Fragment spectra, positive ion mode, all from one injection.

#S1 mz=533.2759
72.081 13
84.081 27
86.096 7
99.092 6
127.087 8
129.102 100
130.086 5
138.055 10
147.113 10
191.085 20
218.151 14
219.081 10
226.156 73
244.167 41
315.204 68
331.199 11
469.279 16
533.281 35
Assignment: Likely formula C22H40N6O7S ([M+H]+, ion C22H41N6O7S+). Likely class: Polypeptides. RT 53 s.
Peak assignments: 533.281 C22H41N6O7S+ (precursor); 244.167 C11H22N3O3+; 226.156 C11H20N3O2+; 218.151 C9H20N3O3+; 147.113 C6H15N2O2+; 138.055 C7H8NO2+; 130.086 C6H12NO2+; 129.102 C6H13N2O+; 127.087 C6H11N2O+; 99.092 C5H11N2+; 86.096 C5H12N+; 84.081 C5H10N+; 72.081 C4H10N+

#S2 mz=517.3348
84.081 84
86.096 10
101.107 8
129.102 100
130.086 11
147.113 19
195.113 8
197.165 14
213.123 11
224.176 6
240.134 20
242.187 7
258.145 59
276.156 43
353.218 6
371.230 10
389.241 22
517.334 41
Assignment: Likely formula C23H44N6O7 ([M+H]+, ion C23H45N6O7+). RT 59 s.
Peak assignments: 517.334 C23H45N6O7+ (precursor); 371.230 C17H31N4O5+ loss of C6H14N2O2; 353.218 C17H29N4O4+ loss of C6H16N2O3; 276.156 C11H22N3O5+; 258.145 C11H20N3O4+; 242.187 C12H24N3O2+; 240.134 C11H18N3O3+; 224.176 C12H22N3O+; 213.123 C10H17N2O3+; 197.165 C11H21N2O+; 195.113 C10H15N2O2+; 147.113 C6H15N2O2+; 130.086 C6H12NO2+; 129.102 C6H13N2O+; 101.107 C5H13N2+; 86.096 C5H12N+; 84.081 C5H10N+

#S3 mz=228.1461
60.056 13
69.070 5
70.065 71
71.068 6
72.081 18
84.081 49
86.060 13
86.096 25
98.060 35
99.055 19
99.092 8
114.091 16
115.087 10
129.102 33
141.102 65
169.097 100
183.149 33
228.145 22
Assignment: The ion is C9H18N5O2+. RT 52 s.
Peak assignments: 228.145 C9H18N5O2+ (precursor); 169.097 C8H13N2O2+ loss of CH5N3; 141.102 C7H13N2O+ loss of C2H5N3O; 129.102 C6H13N2O+ loss of C3H5N3O; 115.087 C5H11N2O+ loss of C4H7N3O; 114.091 C6H12NO+ loss of C3H6N4O; 99.092 C5H11N2+ loss of C4H7N3O2; 99.055 C4H7N2O+ loss of C5H11N3O; 98.060 C5H8NO+ loss of C4H10N4O; 86.096 C5H12N+ loss of C4H6N4O2; 86.060 C4H8NO+ loss of C5H10N4O; 84.081 C5H10N+ loss of C4H8N4O2; 72.081 C4H10N+ loss of C5H8N4O2; 70.065 C4H8N+ loss of C5H10N4O2; 69.070 C5H9+ loss of C4H9N5O2

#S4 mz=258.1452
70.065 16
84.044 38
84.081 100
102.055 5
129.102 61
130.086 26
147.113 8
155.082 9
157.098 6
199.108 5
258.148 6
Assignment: Level 3: related to the [M+H]+ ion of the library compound, NC(CCCCNC(=O)CCC(N)C(=O)O)C(=O)O, with -H2O (-18.0106 Da). That gives C11H20N3O4+. The link is tentative. RT 51 s.
Peak assignments: 258.148 C11H20N3O4+ (precursor); 147.113 C6H15N2O2+ loss of C5H5NO2; 130.086 C6H12NO2+ loss of C5H8N2O2; 129.102 C6H13N2O+ loss of C5H7NO3; 102.055 C4H8NO2+ loss of C7H12N2O2; 84.081 C5H10N+ loss of C6H10N2O4; 84.044 C4H6NO+ loss of C7H14N2O3; 70.065 C4H8N+ loss of C7H12N2O4

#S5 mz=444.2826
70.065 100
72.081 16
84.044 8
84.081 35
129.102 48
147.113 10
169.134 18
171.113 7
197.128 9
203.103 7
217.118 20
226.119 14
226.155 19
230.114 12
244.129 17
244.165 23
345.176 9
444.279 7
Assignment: Likely formula C20H37N5O6 ([M+H]+, ion C20H38N5O6+). Likely class: Polypeptides. RT 54 s.
Peak assignments: 444.279 C20H38N5O6+ (precursor); 345.176 C14H25N4O6+ loss of C6H13N; 244.165 C11H22N3O3+; 244.129 C10H18N3O4+; 230.114 C9H16N3O4+; 226.155 C11H20N3O2+; 226.119 C10H16N3O3+; 217.118 C9H17N2O4+; 203.103 C8H15N2O4+; 197.128 C10H17N2O2+; 171.113 C8H15N2O2+; 169.134 C9H17N2O+; 147.113 C6H15N2O2+; 129.102 C6H13N2O+; 84.081 C5H10N+; 84.044 C4H6NO+; 72.081 C4H10N+; 70.065 C4H8N+

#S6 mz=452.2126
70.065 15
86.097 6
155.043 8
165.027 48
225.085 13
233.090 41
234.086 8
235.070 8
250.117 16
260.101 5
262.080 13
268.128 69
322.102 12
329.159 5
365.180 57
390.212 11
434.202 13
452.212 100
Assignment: Likely formula C18H31N5O7 ([M+Na]+, ion C18H31N5NaO7+). Likely class: Polypeptides. RT 56 s.
Peak assignments: 452.212 C18H31N5NaO7+ (precursor); 434.202 C18H29N5NaO6+ loss of H2O; 390.212 C17H29N5NaO4+ loss of CH2O3; 365.180 C15H26N4NaO5+ loss of C3H5NO2; 322.102 C12H17N3NaO6+ loss of C6H14N2O; 268.128 C10H19N3NaO4+ loss of C8H12N2O3; 262.080 C10H13N3NaO4+ loss of C8H18N2O3; 260.101 C11H15N3NaO3+ loss of C7H16N2O4; 250.117 C10H17N3NaO3+; 235.070 C9H12N2NaO4+; 234.086 C9H13N3NaO3+; 233.090 C10H14N2NaO3+; 225.085 C8H14N2NaO4+; 165.027 C5H6N2NaO3+; 155.043 C4H8N2NaO3+; 86.097 C5H12N+; 70.065 C4H8N+

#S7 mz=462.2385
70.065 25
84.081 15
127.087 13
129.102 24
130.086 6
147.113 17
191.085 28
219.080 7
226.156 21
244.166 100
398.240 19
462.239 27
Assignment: Likely formula C19H35N5O6S ([M+H]+, ion C19H36N5O6S+). Likely class: Polypeptides. RT 50 s.
Peak assignments: 462.239 C19H36N5O6S+ (precursor); 398.240 C18H32N5O5+ loss of CH4OS; 244.166 C11H22N3O3+; 226.156 C11H20N3O2+; 147.113 C6H15N2O2+; 130.086 C6H12NO2+; 129.102 C6H13N2O+; 127.087 C6H11N2O+; 84.081 C5H10N+; 70.065 C4H8N+
Candidates for C19H35N5O6S [M+H]+, with the chance of each: CC(NC(=O)C(N)CCS(C)=O)C(=O)N1CCCC1C(=O)NC(CCCCN)C(=O)O (in silico) 0.11; not listed 0.89

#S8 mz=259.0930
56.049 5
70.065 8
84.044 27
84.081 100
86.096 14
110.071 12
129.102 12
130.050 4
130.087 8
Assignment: The ion is C10H15N2O6+. RT 59 s.
Peak assignments: 130.087 C6H12NO2+ loss of C4H3NO4; 130.050 C5H8NO3+ loss of C5H7NO3; 129.102 C6H13N2O+ loss of C4H2O5; 86.096 C5H12N+ loss of C5H3NO6; 84.081 C5H10N+ loss of C5H5NO6; 84.044 C4H6NO+ loss of C6H9NO5; 70.065 C4H8N+ loss of C6H7NO6; 56.049 C3H6N+
Candidates, with the chance of each: .gamma.-Glutamyl-L-glutamic Acid, NC(CCC(=O)NC(CCC(=O)O)C(=O)O)C(=O)O as [M+H-H2O]+ 0.12; Glu-glu, NC(CCC(=O)O)C(=O)NC(CCC(=O)O)C(=O)O as [M+H-H2O]+ 0.06; PyroGlu-Glu, O=C(O)CCC(NC(=O)C1CCC(=O)N1)C(=O)O as [M+H]+ 0.05; not listed 0.77

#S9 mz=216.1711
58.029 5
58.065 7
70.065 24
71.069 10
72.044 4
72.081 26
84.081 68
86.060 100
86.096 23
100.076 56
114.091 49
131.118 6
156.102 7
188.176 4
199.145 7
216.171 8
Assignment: The ion is C10H22N3O2+. Likely class: Carboxylic acids and derivatives. RT 53 s.
Peak assignments: 216.171 C10H22N3O2+ (precursor); 199.145 C10H19N2O2+ loss of NH3; 188.176 C9H22N3O+ loss of CO; 156.102 C8H14NO2+ loss of C2H8N2; 131.118 C6H15N2O+ loss of C4H7NO; 114.091 C6H12NO+ loss of C4H10N2O; 100.076 C5H10NO+ loss of C5H12N2O; 86.096 C5H12N+ loss of C5H10N2O2; 86.060 C4H8NO+ loss of C6H14N2O; 84.081 C5H10N+ loss of C5H12N2O2; 72.081 C4H10N+ loss of C6H12N2O2; 72.044 C3H6NO+ loss of C7H16N2O; 70.065 C4H8N+ loss of C6H14N2O2; 58.065 C3H8N+ loss of C7H14N2O2; 58.029 C2H4NO+ loss of C8H18N2O

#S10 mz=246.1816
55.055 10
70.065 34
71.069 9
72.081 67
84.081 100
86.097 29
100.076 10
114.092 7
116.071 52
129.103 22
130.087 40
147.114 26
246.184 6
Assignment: The ion is C11H24N3O3+. Likely class: Carboxylic acids and derivatives. RT 52 s.
Peak assignments: 246.184 C11H24N3O3+ (precursor); 147.114 C6H15N2O2+ loss of C5H9NO; 130.087 C6H12NO2+ loss of C5H12N2O; 129.103 C6H13N2O+ loss of C5H11NO2; 116.071 C5H10NO2+ loss of C6H14N2O; 114.092 C6H12NO+ loss of C5H12N2O2; 100.076 C5H10NO+ loss of C6H14N2O2; 86.097 C5H12N+ loss of C6H12N2O3; 84.081 C5H10N+ loss of C6H14N2O3; 72.081 C4H10N+ loss of C7H14N2O3; 70.065 C4H8N+ loss of C7H16N2O3; 55.055 C4H7+ loss of C7H17N3O3

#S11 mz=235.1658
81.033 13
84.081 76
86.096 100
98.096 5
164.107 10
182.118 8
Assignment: Likely formula C10H22N2O4 ([M+H]+, ion C10H23N2O4+). Likely class: Organooxygen compounds. RT 44 s.
Peak assignments: 182.118 C10H16NO2+ loss of 2 H2O + NH3; 164.107 C10H14NO+ loss of H9NO3; 98.096 C6H12N+ loss of C4H11NO4; 86.096 C5H12N+ loss of C5H11NO4; 84.081 C5H10N+ loss of C5H13NO4; 81.033 C5H5O+ loss of C5H18N2O3
Candidates for C10H22N2O4 [M+H]+, with the chance of each: 1-(5-aminopentylamino)-3,4,5-trihydroxypentan-2-one, NCCCCCNCC(=O)C(O)C(O)CO 0.39; NCCCCCNCC1OC(O)C(O)C1O (in silico) 0.03; not listed 0.58

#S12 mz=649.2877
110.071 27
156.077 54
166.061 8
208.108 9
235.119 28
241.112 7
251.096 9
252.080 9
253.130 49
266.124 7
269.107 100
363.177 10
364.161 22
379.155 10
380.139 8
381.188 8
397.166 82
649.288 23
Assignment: Likely formula C27H40N10O7S ([M+H]+, ion C27H41N10O7S+). RT 52 s.
Peak assignments: 649.288 C27H41N10O7S+ (precursor); 166.061 C7H8N3O2+; 156.077 C6H10N3O2+; 110.071 C5H8N3+
Candidates for C27H40N10O7S [M+H]+, with the chance of each: CSCCC(N)C(=O)NC(Cc1cnc[nH]1)C(=O)NC(CCC(N)=O)C(=O)N1CCCC1C(=O)NC(Cc1cnc[nH]1)C(=O)O (in silico) 0.20; CSCCC(N)C(=O)NC(Cc1cnc[nH]1)C(=O)NC(CCC(N)=O)C(=O)NC(Cc1cnc[nH]1)C(=O)N1CCCC1C(=O)O (in silico) 0.03; not listed 0.77

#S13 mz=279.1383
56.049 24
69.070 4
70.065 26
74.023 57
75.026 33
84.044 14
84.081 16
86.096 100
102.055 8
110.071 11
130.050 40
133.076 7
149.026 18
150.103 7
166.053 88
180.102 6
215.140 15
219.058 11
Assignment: Likely formula C11H22N2O4S ([M+H]+, ion C11H23N2O4S+). Likely class: Carboxylic acids and derivatives. RT 56 s.
Peak assignments: 215.140 C10H19N2O3+ loss of CH4OS; 180.102 C10H14NO2+ loss of CH9NO2S; 166.053 C5H12NO3S+ loss of C6H11NO; 149.026 C5H9O3S+ loss of C6H14N2O; 133.076 C8H9N2+ loss of C3H14O4S; 130.050 C5H8NO3+ loss of C6H15NOS; 102.055 C4H8NO2+ loss of C7H15NO2S; 86.096 C5H12N+ loss of C6H11NO4S; 84.081 C5H10N+ loss of C6H13NO4S; 84.044 C4H6NO+ loss of C7H17NO3S; 75.026 C3H7S+; 74.023 C2H4NO2+; 70.065 C4H8N+; 69.070 C5H9+; 56.049 C3H6N+
Candidates for C11H22N2O4S [M+H]+, with the chance of each: Ile-Met(O), CCC(C)C(N)C(=O)NC(CC[S+](C)[O-])C(=O)O 0.32; CC(C)CC(N)C(=O)NC(CCS(C)=O)C(=O)O 0.09; not listed 0.59

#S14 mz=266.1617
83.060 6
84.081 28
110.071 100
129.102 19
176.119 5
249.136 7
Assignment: The ion is C12H20N5O2+. Likely class: Carboxylic acids and derivatives. RT 45 s.
Peak assignments: 249.136 C12H17N4O2+ loss of NH3; 176.119 C10H14N3+ loss of C2H6N2O2; 129.102 C6H13N2O+ loss of C6H7N3O; 110.071 C5H8N3+ loss of C7H12N2O2; 84.081 C5H10N+ loss of C7H10N4O2; 83.060 C4H7N2+ loss of C8H13N3O2

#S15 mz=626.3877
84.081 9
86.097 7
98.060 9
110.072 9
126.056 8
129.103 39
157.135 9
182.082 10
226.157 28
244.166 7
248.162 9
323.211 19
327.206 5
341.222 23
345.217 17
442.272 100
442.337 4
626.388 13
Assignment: Likely formula C29H51N7O8 ([M+H]+, ion C29H52N7O8+). Likely class: Polypeptides. RT 57 s.
Peak assignments: 626.388 C29H52N7O8+ (precursor); 442.337 C22H44N5O4+ loss of C7H8N2O4; 345.217 C20H29N2O3+; 341.222 C21H29N2O2+; 327.206 C20H27N2O2+; 323.211 C21H27N2O+; 248.162 C11H18N7+; 244.166 C11H22N3O3+; 157.135 C8H17N2O+; 129.103 C6H13N2O+; 126.056 C6H8NO2+; 110.072 C5H8N3+; 98.060 C5H8NO+; 86.097 C5H12N+; 84.081 C5H10N+

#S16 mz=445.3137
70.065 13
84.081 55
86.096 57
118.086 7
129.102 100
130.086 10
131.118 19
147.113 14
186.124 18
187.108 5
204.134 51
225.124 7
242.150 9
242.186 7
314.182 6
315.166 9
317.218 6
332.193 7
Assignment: Likely formula C20H40N6O5 ([M+H]+, ion C20H41N6O5+). RT 50 s.
Peak assignments: 332.193 C13H26N5O5+ loss of C7H15N; 317.218 C14H29N4O4+ loss of C6H12N2O; 315.166 C13H23N4O5+ loss of C7H18N2; 314.182 C13H24N5O4+ loss of C7H17NO; 242.186 C12H24N3O2+; 242.150 C11H20N3O3+; 225.124 C11H17N2O3+; 204.134 C8H18N3O3+; 187.108 C8H15N2O3+; 186.124 C8H16N3O2+; 147.113 C6H15N2O2+; 131.118 C6H15N2O+; 130.086 C6H12NO2+; 129.102 C6H13N2O+; 118.086 C5H12NO2+; 86.096 C5H12N+; 84.081 C5H10N+; 70.065 C4H8N+
Candidates for C20H40N6O5 [M+H]+, with the chance of each: CC(C)CC(NC(=O)CNC(=O)C(N)CCCCN)C(=O)NC(CCCCN)C(=O)O (in silico) 0.06; CC(C)CC(NC(=O)C(CCCCN)NC(=O)CN)C(=O)NC(CCCCN)C(=O)O (in silico) 0.05; not listed 0.89

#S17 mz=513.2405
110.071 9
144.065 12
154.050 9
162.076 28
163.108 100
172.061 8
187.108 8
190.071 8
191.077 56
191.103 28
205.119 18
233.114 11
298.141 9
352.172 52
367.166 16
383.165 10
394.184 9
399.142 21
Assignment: Likely formula C19H36N4O12 ([M+H]+, ion C19H37N4O12+). Likely class: Organooxygen compounds. RT 44 s.
Peak assignments: 383.165 C14H27N2O10+ loss of C5H10N2O2; 352.172 C13H26N3O8+ loss of C6H11NO4; 233.114 C9H17N2O5+; 205.119 C8H17N2O4+; 191.103 C7H15N2O4+; 191.077 C5H11N4O4+; 190.071 C7H12NO5+; 187.108 C8H15N2O3+; 172.061 C7H10NO4+; 163.108 C6H15N2O3+; 162.076 C6H12NO4+; 154.050 C7H8NO3+; 144.065 C6H10NO3+; 110.071 C5H8N3+

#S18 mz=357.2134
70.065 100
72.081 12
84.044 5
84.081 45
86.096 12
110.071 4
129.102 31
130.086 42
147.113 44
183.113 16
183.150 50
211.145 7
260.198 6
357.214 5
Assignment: Likely formula C16H28N4O5 ([M+H]+, ion C16H29N4O5+). RT 61 s.
Peak assignments: 357.214 C16H29N4O5+ (precursor); 260.198 C12H26N3O3+ loss of C4H3NO2; 211.145 C11H19N2O2+ loss of C5H10N2O3; 183.150 C10H19N2O+ loss of C6H10N2O4; 183.113 C9H15N2O2+ loss of C7H14N2O3; 147.113 C6H15N2O2+; 130.086 C6H12NO2+; 129.102 C6H13N2O+; 110.071 C5H8N3+; 86.096 C5H12N+; 84.081 C5H10N+; 84.044 C4H6NO+; 72.081 C4H10N+; 70.065 C4H8N+
Candidates for C16H28N4O5 [M+H]+, with the chance of each: PyroGlu-Val-Lys, CC(C)C(NC(=O)C1CCC(=O)N1)C(=O)NC(CCCCN)C(=O)O 0.23; not listed 0.77

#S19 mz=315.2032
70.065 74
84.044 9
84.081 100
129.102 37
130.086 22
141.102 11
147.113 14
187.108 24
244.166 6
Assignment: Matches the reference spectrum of alanylprolyllysine. Formula C14H26N4O4, ion [M+H]+, structure CC(N)C(=O)N1CCCC1C(=O)NC(CCCCN)C(=O)O. Compound class: Organic Polymers > Polypeptides. RT 50 s.
Peak assignments: 244.166 C11H22N3O3+ (piece *N1CCCC1C(=O)NC(CCCCN)C(=O)O); 187.108 C8H15N2O3+ loss of C6H12N2O; 147.113 C6H15N2O2+ (piece *NC(CCCCN)C(=O)O); 141.102 C7H13N2O+ (piece *C1CCCN1C(=O)C(C)N); 130.086 C6H12NO2+ (piece *C(CCCCN)C(=O)O); 129.102 C6H13N2O+ loss of C8H14N2O3; 84.081 C5H10N+; 70.065 C4H8N+ pyrrolinium (proline/pyrrolidine immonium)

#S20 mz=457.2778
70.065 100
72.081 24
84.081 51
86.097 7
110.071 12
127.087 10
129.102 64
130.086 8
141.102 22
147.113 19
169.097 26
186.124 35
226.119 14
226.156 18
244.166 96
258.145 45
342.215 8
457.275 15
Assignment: Likely formula C20H36N6O6 ([M+H]+, ion C20H37N6O6+). RT 53 s.
Peak assignments: 457.275 C20H37N6O6+ (precursor); 258.145 C11H20N3O4+ loss of C9H17N3O2; 244.166 C11H22N3O3+; 226.156 C11H20N3O2+; 226.119 C10H16N3O3+; 186.124 C8H16N3O2+; 169.097 C8H13N2O2+; 147.113 C6H15N2O2+; 141.102 C7H13N2O+; 130.086 C6H12NO2+; 129.102 C6H13N2O+; 127.087 C6H11N2O+; 110.071 C5H8N3+; 86.097 C5H12N+; 84.081 C5H10N+; 72.081 C4H10N+; 70.065 C4H8N+

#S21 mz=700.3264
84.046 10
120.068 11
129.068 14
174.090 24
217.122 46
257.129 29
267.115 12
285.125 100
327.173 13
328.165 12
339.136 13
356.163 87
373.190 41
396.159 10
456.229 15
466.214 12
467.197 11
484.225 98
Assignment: Level 4: C37H42FN7O6 | [M+H]+. RT 55 s.
Peak assignments: 373.190 C24H25N2O2+; 267.115 C13H16FN2O3+; 217.122 C14H17O2+

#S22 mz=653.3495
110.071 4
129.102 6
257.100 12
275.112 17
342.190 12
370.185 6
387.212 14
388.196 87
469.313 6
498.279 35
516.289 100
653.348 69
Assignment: Likely formula C29H46N10O6 ([M+Na]+, ion C29H46N10NaO6+). RT 49 s.
Peak assignments: 653.348 C29H46N10NaO6+ (precursor); 129.102 C6H13N2O+; 110.071 C5H8N3+

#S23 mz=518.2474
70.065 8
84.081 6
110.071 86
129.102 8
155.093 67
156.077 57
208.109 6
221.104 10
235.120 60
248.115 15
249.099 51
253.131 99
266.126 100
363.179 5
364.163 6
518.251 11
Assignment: Likely formula C22H31N9O6 ([M+H]+, ion C22H32N9O6+). Likely class: Carboxylic acids and derivatives. RT 51 s.
Peak assignments: 518.251 C22H32N9O6+ (precursor); 253.131 C11H17N4O3+; 249.099 C11H13N4O3+; 248.115 C11H14N5O2+; 235.120 C11H15N4O2+; 221.104 C10H13N4O2+; 208.109 C10H14N3O2+; 156.077 C6H10N3O2+; 155.093 C6H11N4O+; 129.102 C6H13N2O+; 110.071 C5H8N3+; 84.081 C5H10N+; 70.065 C4H8N+
Candidates for C22H31N9O6 [M+H]+, with the chance of each: NC(=O)CCC(NC(=O)C(N)Cc1cnc[nH]1)C(=O)N1CCCC1C(=O)NC(Cc1cnc[nH]1)C(=O)O (in silico) 0.21; not listed 0.79

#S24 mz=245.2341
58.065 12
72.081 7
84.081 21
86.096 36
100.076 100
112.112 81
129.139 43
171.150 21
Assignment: Level 2: N1-acetylspermine | C12H28N4O | [M+H]+ | C(CCCNCCCNC(C)=O)NCCCN. RT 46 s.
Peak assignments: 171.150 C9H19N2O+ (piece *CCCCNCCCNC(C)=O); 129.139 C7H17N2+ (piece *CCCCNCCCN); 112.112 C7H14N+ loss of C5H15N3O; 100.076 C5H10NO+ (piece *CCCNC(C)=O); 84.081 C5H10N+ loss of C7H19N3O; 72.081 C4H10N+ loss of C8H19N3O; 58.065 C3H8N+ loss of C9H21N3O

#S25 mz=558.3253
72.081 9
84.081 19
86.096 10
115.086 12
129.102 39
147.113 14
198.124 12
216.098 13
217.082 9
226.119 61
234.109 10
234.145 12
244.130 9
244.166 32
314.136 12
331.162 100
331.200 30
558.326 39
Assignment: Likely formula C24H43N7O8 ([M+H]+, ion C24H44N7O8+). RT 53 s.
Peak assignments: 558.326 C24H44N7O8+ (precursor); 331.162 C13H23N4O6+; 314.136 C13H20N3O6+; 244.166 C11H22N3O3+; 234.109 C8H16N3O5+; 226.119 C10H16N3O3+; 217.082 C8H13N2O5+; 216.098 C8H14N3O4+; 198.124 C9H16N3O2+; 147.113 C6H15N2O2+; 129.102 C6H13N2O+; 115.086 C5H11N2O+; 86.096 C5H12N+; 84.081 C5H10N+; 72.081 C4H10N+
Candidates for C24H43N7O8 [M+H]+, with the chance of each: CC(C)C(NC(=O)C(N)CCCCN)C(=O)N1CCCC1C(=O)NC(CCC(N)=O)C(=O)NC(CO)C(=O)O (in silico) 0.19; not listed 0.81

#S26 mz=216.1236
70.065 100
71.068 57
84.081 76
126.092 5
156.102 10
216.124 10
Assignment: The ion is C10H18NO4+. RT 58 s.
Peak assignments: 216.124 C10H18NO4+ (precursor); 156.102 C8H14NO2+ loss of C2H4O2; 126.092 C7H12NO+ loss of C3H6O3; 84.081 C5H10N+ loss of C5H8O4; 70.065 C4H8N+ loss of C6H10O4

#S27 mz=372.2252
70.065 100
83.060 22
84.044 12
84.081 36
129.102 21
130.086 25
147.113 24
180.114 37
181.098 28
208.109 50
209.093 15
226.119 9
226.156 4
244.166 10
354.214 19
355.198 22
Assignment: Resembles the [M+H]+ spectrum of glutaminylleucyllysine (CC(C)CC(NC(=O)C(N)CCC(N)=O)C(=O)NC(CCCCN)C(=O)O, m/z 388.2554); the precursor differs by -CH4. That gives C16H29N5O5 ([M+H]+). The link is tentative. RT 54 s.
Peak assignments: 355.198 C16H27N4O5+ loss of NH3; 354.214 C16H28N5O4+ loss of H2O; 244.166 C11H22N3O3+ loss of C5H8N2O2; 226.119 C10H16N3O3+ loss of C6H14N2O2; 209.093 C10H13N2O3+ loss of C6H17N3O2; 208.109 C10H14N3O2+ loss of C6H16N2O3; 181.098 C9H13N2O2+ loss of C7H17N3O3; 180.114 C9H14N3O+ loss of C7H16N2O4; 147.113 C6H15N2O2+; 130.086 C6H12NO2+; 129.102 C6H13N2O+; 84.081 C5H10N+; 84.044 C4H6NO+; 83.060 C4H7N2+; 70.065 C4H8N+

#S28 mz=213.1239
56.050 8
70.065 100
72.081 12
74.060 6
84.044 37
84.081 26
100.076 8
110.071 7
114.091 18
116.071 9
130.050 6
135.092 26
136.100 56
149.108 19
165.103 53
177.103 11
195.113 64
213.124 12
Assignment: Best ion formula, uncertain: C10H17N2O3+. RT 53 s.
Peak assignments: 213.124 C10H17N2O3+ (precursor); 195.113 C10H15N2O2+ loss of H2O; 177.103 C10H13N2O+ loss of 2 H2O; 165.103 C9H13N2O+ loss of CH4O2; 149.108 C9H13N2+ loss of CH2O2 + H2O; 136.100 C8H12N2+•; 135.092 C8H11N2+ loss of C2H6O3; 130.050 C5H8NO3+ loss of C5H9N; 116.071 C5H10NO2+ loss of C5H7NO; 114.091 C6H12NO+ loss of C4H5NO2; 100.076 C5H10NO+ loss of C5H7NO2; 84.081 C5H10N+ loss of C5H7NO3; 84.044 C4H6NO+ loss of C6H11NO2; 74.060 C3H8NO+ loss of C7H9NO2; 72.081 C4H10N+ loss of C6H7NO3; 70.065 C4H8N+ loss of C6H9NO3; 56.050 C3H6N+ loss of C7H11NO3

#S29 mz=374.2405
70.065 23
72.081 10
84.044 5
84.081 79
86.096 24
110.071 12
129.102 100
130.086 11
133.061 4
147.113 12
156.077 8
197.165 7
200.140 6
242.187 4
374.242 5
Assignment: Likely formula C16H31N5O5 ([M+H]+, ion C16H32N5O5+). Likely class: Polypeptides. RT 52 s.
Peak assignments: 374.242 C16H32N5O5+ (precursor); 242.187 C12H24N3O2+ loss of C4H8N2O3; 200.140 C9H18N3O2+ loss of C7H14N2O3; 197.165 C11H21N2O+ loss of C5H11N3O4; 156.077 C6H10N3O2+; 147.113 C6H15N2O2+; 133.061 C4H9N2O3+; 130.086 C6H12NO2+; 129.102 C6H13N2O+; 110.071 C5H8N3+; 86.096 C5H12N+; 84.081 C5H10N+; 84.044 C4H6NO+; 72.081 C4H10N+; 70.065 C4H8N+

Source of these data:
Sample origin: Escherichia coli
MS platform: Orbitrap ID-X
Study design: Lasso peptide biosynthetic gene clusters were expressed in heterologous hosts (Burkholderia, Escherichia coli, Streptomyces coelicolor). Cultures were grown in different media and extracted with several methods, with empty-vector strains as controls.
Extract: XAD resin
Method: Orbitrap ID-X LC-MS/MS
Medium: LB
Project: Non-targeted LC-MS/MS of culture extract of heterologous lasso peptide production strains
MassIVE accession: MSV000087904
